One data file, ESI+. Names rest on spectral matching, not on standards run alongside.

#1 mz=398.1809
(363.1448 999) = C19H23O7+ loss of H2O + NH3
(345.1338 651) = C19H21O6+ loss of 2 H2O + NH3
(381.1557 646) = C19H25O8+ loss of NH3
(317.1387 595) = C18H21O5+ loss of CH7NO3
(363.1068 451)
(299.1281 406) = C18H19O4+ loss of CH9NO4
(335.1498 335) = C18H23O6+ loss of CH5NO2
(381.1172 305)
(317.1020 286) = C17H17O6+ loss of C2H11NO2
(327.1230 281) = C19H19O5+ loss of H9NO3
(335.1127 271) = C17H19O7+ loss of C2H9NO
(271.1331 270) = C17H19O3+
(345.0963 225)
(398.1808 221) = precursor
(257.1177 219) = C16H17O3+
(380.1292 216)
(229.1221 199) = C15H17O2+
(289.1438 175) = C17H21O4+
Assignment: C19H28NO8+; most likely C19H24O8 as [M+NH4]+. No structure assigned. Confidence 0.99. RT = 4.2 min

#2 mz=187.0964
(155.0704 999) = C8H11O3+ loss of CH4O
(187.0966 573) = precursor
(111.0441 314) = C6H7O2+ loss of C3H8O2
(83.0493 171) = C5H7O+
(129.0547 159)
(127.0754 95) = C7H11O2+ loss of C2H4O2
(115.0755 81) = C6H11O2+ loss of C3H4O2
(99.0805 80) = C6H11O+ loss of C3H4O3
(101.0598 75) = C5H9O2+ loss of C4H6O2
(89.0234 57) = C3H5O3+ loss of C6H10O
(103.0390 56) = C4H7O3+ loss of C5H8O
(113.0598 33)
(143.0704 28)
(137.0599 24)
(97.0649 20)
(81.0701 14)
(109.0650 13)
(169.0862 13)
Assignment: Composition C9H15O4+; not identified further. Confidence 0.99. RT = 4.3 min

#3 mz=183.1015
(111.0441 999) = C6H7O2+ loss of C4H8O
(129.0547 776)
(101.0598 404) = C5H9O2+ loss of C5H6O
(123.0805 372) = C8H11O+ loss of C2H4O2
(83.0493 365) = C5H7O+
(183.1021 231) = precursor
(165.0911 197) = C10H13O2+ loss of H2O
(95.0856 167) = C7H11+ loss of C3H4O3
(119.0856 139) = C9H11+ loss of CH2O2 + H2O
(137.0962 114) = C9H13O+ loss of CH2O2
(140.0706 102)
(147.0808 80)
(105.0700 68) = C8H9+ loss of C2H6O3
(151.0756 64) = C9H11O2+ loss of CH4O
(99.0442 64) = C5H7O2+ loss of C5H8O
(109.1014 53) = C8H13+ loss of C2H2O3
(107.0855 52) = C8H11+ loss of C2H4O3
(93.0699 50) = C7H9+ loss of C3H6O3
Assignment: Composition C10H15O3+; not identified further. Possibly formed in the source. Confidence 1.00. RT = 4.3 min

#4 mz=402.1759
(129.0547 999)
(111.0442 953) = C6H7O2+
(202.1156 945)
(201.1119 857) = C10H17O4+
(367.1395 777) = C18H23O8+ loss of H2O + NH3
(349.1288 698) = C18H21O7+ loss of 2 H2O + NH3
(321.1340 588) = C17H21O6+ loss of CH7NO3
(101.0598 558) = C5H9O2+
(147.0653 499)
(303.1232 432) = C17H19O5+ loss of CH9NO4
(130.0582 416)
(112.0475 367)
(103.0754 310) = C5H11O2+
(184.1053 306)
(183.1018 305) = C10H15O3+
(339.1447 298) = C17H23O7+ loss of CH5NO2
(89.0599 285) = C4H9O2+
(331.1181 285) = C18H19O6+ loss of H9NO3
Assignment: C18H28NO9+; most likely C18H24O9 as [M+NH4]+. No structure assigned. Confidence 0.99. RT = 4.3 min

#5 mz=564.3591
(89.0598 999) = C4H9O2+ (piece *CCOCCO)
(133.0860 682) = C6H13O3+ (piece *CCOCCOCCO)
(177.1122 159) = C8H17O4+ (piece *CCOCCOCCOCCO)
(87.0442 122) = C4H7O2+
(547.3324 64) = C24H51O13+ loss of NH3
(131.0704 44) = C6H11O3+
(221.1381 25) = C10H21O5+ (piece *CCOCCOCCOCCOCCO)
(175.0967 22) = C8H15O4+
(107.0705 17)
(117.0910 15) = C6H13O2+
(283.1752 15)
(99.0443 11)
Assignment: dodecaethylene glycol, C24H50O13, [M+NH4]+, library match (level 2). SMILES OCCOCCOCCOCCOCCOCCOCCOCCOCCOCCOCCOCCO Stereochemistry is not determined. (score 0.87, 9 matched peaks). RT = 4.5 min

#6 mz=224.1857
(131.1067 999) = C7H15O2+ loss of C3H11NO2
(207.1591 358) = C10H23O4+ loss of NH3
(149.1173 205) = C7H17O3+ loss of C3H9NO
(117.0910 125) = C6H13O2+
(99.0804 24)
(206.1169 21)
(175.1332 15)
(164.0702 13)
(81.0702 11)
Assignment: C10H26NO4+; most likely C10H22O4 as [M+NH4]+. No structure assigned. Class: Organooxygen compounds. Confidence 0.98. RT = 4.5 min.
Chance of each structure for C10H22O4 [M+NH4]+: COCC(C)OCC(C)OCC(C)O 0.08; 3-[3-(3-methoxypropoxy)propoxy]propan-1-ol, COCCCOCCCOCCCO 0.07; 1-[1-(2-methoxypropoxy)propan-2-yloxy]propan-2-ol, COC(C)COCC(C)OCC(C)O 0.07; 1-[2-(2-methoxypropoxy)propoxy]propan-2-ol, COC(C)COC(C)COCC(C)O 0.03; not listed 0.75

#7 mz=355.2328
(89.0598 999) = C4H9O2+
(99.0805 565) = C6H11O+
(133.0860 515) = C6H13O3+
(143.1068 373) = C8H15O2+
(81.0701 313) = C6H9+
(87.0442 208) = C4H7O2+
(355.2355 196) = precursor
(195.1227 188) = C8H19O5+
(177.1127 129) = C8H17O4+
(320.1187 89)
(291.1244 87)
(337.1330 87)
(273.1138 84)
(338.1287 81)
(245.1172 71)
(319.1201 70)
(203.1068 67)
(338.1660 58)
Assignment: C16H35O8+; most likely C16H34O8 as [M+H]+. No structure assigned. Confidence 0.98. RT = 4.4 min

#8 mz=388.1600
(353.1245 999) = C17H21O8+ loss of H2O + NH3
(307.1187 724) = C16H19O6+ loss of CH7NO3
(335.1137 619) = C17H19O7+ loss of 2 H2O + NH3
(325.1285 561) = C16H21O7+ loss of CH5NO2
(289.1084 484)
(335.1506 431)
(261.1133 376) = C15H17O4+
(371.1313 343)
(353.1610 318)
(87.0442 306) = C4H7O2+
(289.1442 296)
(317.1400 287)
(307.1550 280)
(317.1030 266) = C17H17O6+ loss of H9NO3
(279.1242 230)
(243.1021 227) = C15H15O3+
(293.1032 206)
(219.1022 203) = C13H15O3+
Assignment: C17H26NO9+; most likely C17H22O9 as [M+NH4]+. No structure assigned. Class: Prenol lipids. Confidence 0.97. RT = 4.3 min

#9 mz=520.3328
(89.0598 999) = C4H9O2+ (piece *CCOCCO)
(133.0860 682) = C6H13O3+ (piece *CCOCCOCCO)
(177.1122 164) = C8H17O4+ (piece *CCOCCOCCOCCO)
(503.3066 96) = C22H47O12+ loss of NH3
(87.0442 96) = C4H7O2+
(131.0704 35) = C6H11O3+
(221.1386 29) = C10H21O5+ (piece *CCOCCOCCOCCOCCO)
(99.0441 25)
(283.1756 19)
(175.0970 16) = C8H15O4+
(117.0910 13)
(459.2801 12)
(107.0703 12)
(239.1491 10)
Assignment: Putatively undecaethylene glycol (C22H46O12, [M+NH4]+): OCCOCCOCCOCCOCCOCCOCCOCCOCCOCCOCCO. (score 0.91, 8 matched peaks). RT = 4.2 min

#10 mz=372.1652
(337.1284 999) = C17H21O7+ loss of H2O + NH3
(89.0598 826) = C4H9O2+
(319.1178 690) = C17H19O6+ loss of 2 H2O + NH3
(133.0860 680) = C6H13O3+
(291.1229 582) = C16H19O5+ loss of CH7NO3
(355.1390 544) = C17H23O8+ loss of NH3
(355.2326 483)
(273.1124 430) = C16H17O4+ loss of CH9NO4
(309.1337 387) = C16H21O6+ loss of CH5NO2
(319.1542 282)
(245.1172 271) = C15H17O3+
(99.0806 241) = C6H11O+
(301.1073 235) = C17H17O5+ loss of H9NO3
(337.1648 221)
(231.1016 197) = C14H15O3+
(263.1281 192) = C15H19O4+
(337.0917 182)
(309.0972 177) = C15H17O7+ loss of C2H9NO
Assignment: C17H26NO8+; most likely C17H22O8 as [M+NH4]+. No structure assigned. Confidence 0.98. RT = 4.2 min

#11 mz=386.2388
(127.0754 999) = C7H11O2+
(87.0442 415) = C4H7O2+
(89.0598 253) = C4H9O2+
(351.2011 251) = C16H31O8+ loss of H2O + NH3
(351.1441 229)
(133.0860 209) = C6H13O3+
(157.0863 185) = C8H13O3+
(333.1332 167)
(305.1383 136)
(369.1550 118)
(287.1277 116)
(351.1069 115)
(305.1018 91)
(201.1121 85) = C10H17O4+
(323.1125 81)
(369.1165 76)
(315.1227 73)
(259.1331 69)
Assignment: C16H36NO9+; most likely C16H32O9 as [M+NH4]+. No structure assigned. Confidence 0.93. RT = 4.4 min

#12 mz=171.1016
(153.0911 999) = C9H13O2+ loss of H2O
(111.0804 859) = C7H11O+ loss of C2H4O2
(125.0961 809) = C8H13O+ loss of CH2O2
(135.0804 519) = C9H11O+ loss of 2 H2O
(108.0888 504)
(107.0855 499) = C8H11+ loss of CH2O2 + H2O
(126.0994 480)
(98.1045 467)
(125.1154 268)
(93.0699 265) = C7H9+ loss of C2H6O3
(136.0838 260)
(97.1012 237) = C7H13+ loss of C2H2O3
(83.0857 225) = C6H11+ loss of C3H4O3
(81.0700 215) = C6H9+ loss of C3H6O3
(79.0544 207) = C6H7+ loss of C3H8O3
(84.0890 203)
(80.0578 170)
(143.1262 150)
Assignment: C9H15O3+; most likely C9H14O3 as [M+H]+. No structure assigned. Confidence 0.98. RT = 4.1 min

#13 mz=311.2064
(143.1068 999) = C8H15O2+
(99.0805 900) = C6H11O+
(89.0598 842) = C4H9O2+
(133.0860 672) = C6H13O3+
(81.0701 614) = C6H9+
(311.2058 431) = precursor
(87.0442 394) = C4H7O2+
(151.0967 200) = C6H15O4+
(293.1476 186)
(294.1323 160)
(83.0857 126) = C6H11+
(187.1330 121)
(293.1958 92) = C14H29O6+ loss of H2O
(275.1298 81)
(249.1701 80) = C12H25O5+ loss of C2H6O2
(247.0939 80)
(107.0855 80) = C8H11+
(248.1279 80)
Assignment: C14H31O7+; most likely C14H30O7 as [M+H]+. No structure assigned. Confidence 0.99. RT = 4.3 min

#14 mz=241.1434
(223.1330 999) = C13H19O3+ loss of H2O
(101.0234 748) = C4H5O3+
(241.1423 379) = precursor
(123.1169 338) = C9H15+
(165.0912 205) = C10H13O2+ loss of C3H8O2
(107.0856 187) = C8H11+
(121.1012 161) = C9H13+
(85.0286 151) = C4H5O2+
(121.0648 138) = C8H9O+
(109.0649 131) = C7H9O+
(125.0962 131) = C8H13O+
(205.1224 124) = C13H17O2+ loss of 2 H2O
(123.0805 120) = C8H11O+
(99.0441 116) = C5H7O2+
(195.1015 102) = C11H15O3+ loss of C2H6O
(177.0912 95) = C11H13O2+ loss of C2H8O2
(135.0805 93) = C9H11O+
(81.0700 85) = C6H9+
Assignment: C13H21O4+; most likely C13H20O4 as [M+H]+. No structure assigned. Confidence 0.95. RT = 4.5 min

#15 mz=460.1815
(260.1052 999) = C15H16O4+•
(241.1057 622)
(242.1110 602)
(259.1027 561) = C8H19O9+
(407.1335 539) = C20H23O9+ loss of 2 H2O + NH3
(425.1438 495) = C20H25O10+ loss of H2O + NH3
(379.1393 484) = C19H23O8+ loss of CH7NO3
(361.1284 401) = C19H21O7+ loss of CH9NO4
(389.1228 271) = C20H21O8+ loss of H9NO3
(397.1532 258)
(333.1335 240) = C18H21O6+
(214.0998 208) = C14H14O2+•
(319.1180 208) = C17H19O6+
(343.1176 205) = C19H19O6+
(347.1129 200) = C18H19O7+
(407.1739 195)
(315.1230 195) = C18H19O5+
(389.1613 193)
Assignment: C20H30NO11+; most likely C20H26O11 as [M+NH4]+. No structure assigned. Confidence 0.99. RT = 4.3 min

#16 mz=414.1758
(379.1393 999) = C19H23O8+ loss of H2O + NH3
(361.1284 701) = C19H21O7+ loss of 2 H2O + NH3
(333.1335 577) = C18H21O6+ loss of CH7NO3
(315.1229 512) = C18H19O5+ loss of CH9NO4
(397.1501 444) = C19H25O9+ loss of NH3
(127.0754 363) = C7H11O2+
(351.1444 356) = C18H23O7+ loss of CH5NO2
(287.1281 295) = C17H19O4+
(343.1177 290) = C19H19O6+ loss of H9NO3
(361.1658 267)
(273.1125 242) = C16H17O4+
(333.0967 215) = C17H17O7+ loss of C2H11NO2
(379.1004 213)
(269.1176 203) = C17H17O3+
(343.1544 193)
(315.1596 186)
(305.1386 185) = C17H21O5+
(227.1071 182) = C15H15O2+
Assignment: C19H28NO9+; most likely C19H24O9 as [M+NH4]+. No structure assigned. Confidence 0.98. RT = 4.3 min

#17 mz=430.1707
(395.1351 999) = C19H23O9+ loss of H2O + NH3
(377.1240 769) = C19H21O8+ loss of 2 H2O + NH3
(349.1296 726)
(331.1188 589) = C18H19O6+ loss of CH9NO4
(377.1621 378)
(367.1402 375) = C18H23O8+ loss of CH5NO2
(303.1241 338)
(413.1445 332) = C19H25O10+ loss of NH3
(359.1130 328) = C19H19O7+ loss of H9NO3
(359.1508 297)
(331.1555 281)
(289.1082 250) = C16H17O5+
(285.1131 243) = C17H17O4+
(395.1734 235)
(321.1344 225) = C17H21O6+
(99.0441 225) = C5H7O2+
(313.1083 223)
(335.1138 213) = C17H19O7+ loss of C2H9NO3
Assignment: C19H28NO10+; most likely C19H24O10 as [M+NH4]+. No structure assigned. Confidence 0.99. RT = 4.1 min

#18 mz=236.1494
(147.0652 999)
(129.0546 999)
(111.0440 655) = C6H7O2+
(101.0597 472) = C5H9O2+
(83.0493 64) = C5H7O+
(201.1122 27)
Assignment: Composition C10H22NO5+; not identified further. Confidence 1.00. RT = 4.5 min

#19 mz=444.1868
(391.1395 999) = C20H23O8+ loss of 2 H2O + NH3
(409.1499 904) = C20H25O9+ loss of H2O + NH3
(345.1337 767) = C19H21O6+ loss of CH9NO4
(363.1447 684) = C19H23O7+ loss of CH7NO3
(409.1107 501)
(373.1284 472) = C20H21O7+ loss of H9NO3
(327.1229 408) = C19H19O5+
(299.1281 396) = C18H19O4+
(317.1389 389) = C18H21O5+
(363.1066 380) = C18H19O8+ loss of C2H11NO2
(381.1173 349) = C18H21O9+ loss of C2H9NO
(391.1003 324)
(381.1557 318) = C19H25O8+ loss of CH5NO2
(303.1230 310) = C17H19O5+
(317.1022 287) = C17H17O6+
(427.1705 277)
(285.1125 267) = C17H17O4+
(257.1174 266)
Assignment: C20H30NO10+; most likely C20H26O10 as [M+NH4]+. No structure assigned. Confidence 0.99. RT = 4.1 min

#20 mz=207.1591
(131.1067 999) = C7H15O2+ loss of C3H8O2
(117.0910 193) = C6H13O2+ loss of C4H10O2
(149.1172 117) = C7H17O3+ loss of C3H6O
(175.0868 106)
(164.0707 70)
(161.0961 55)
(189.0540 48)
(119.0854 46) = C9H11+ loss of CH12O4
(105.0701 45) = C8H9+
(81.0701 45) = C6H9+
(133.1010 43)
(99.0804 41) = C6H11O+
(190.0861 40)
(149.0968 39)
(147.0802 35)
(207.1571 29) = precursor
(89.0596 26)
(147.1165 25)
Assignment: C10H23O4+; most likely C10H22O4 as [M+H]+. No structure assigned. Confidence 0.94. RT = 4.5 min

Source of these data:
Source given for the study: environmental samples
Instrument: Q Exactive
Preparation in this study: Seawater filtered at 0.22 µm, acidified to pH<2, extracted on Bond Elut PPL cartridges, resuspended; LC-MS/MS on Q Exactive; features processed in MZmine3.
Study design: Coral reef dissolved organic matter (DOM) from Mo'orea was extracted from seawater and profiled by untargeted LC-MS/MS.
Material: seawater DOM (PPL extract)
Method: Q Exactive LC-MS/MS, PPL extract
Setting: coral reef, Mo'orea
Dataset: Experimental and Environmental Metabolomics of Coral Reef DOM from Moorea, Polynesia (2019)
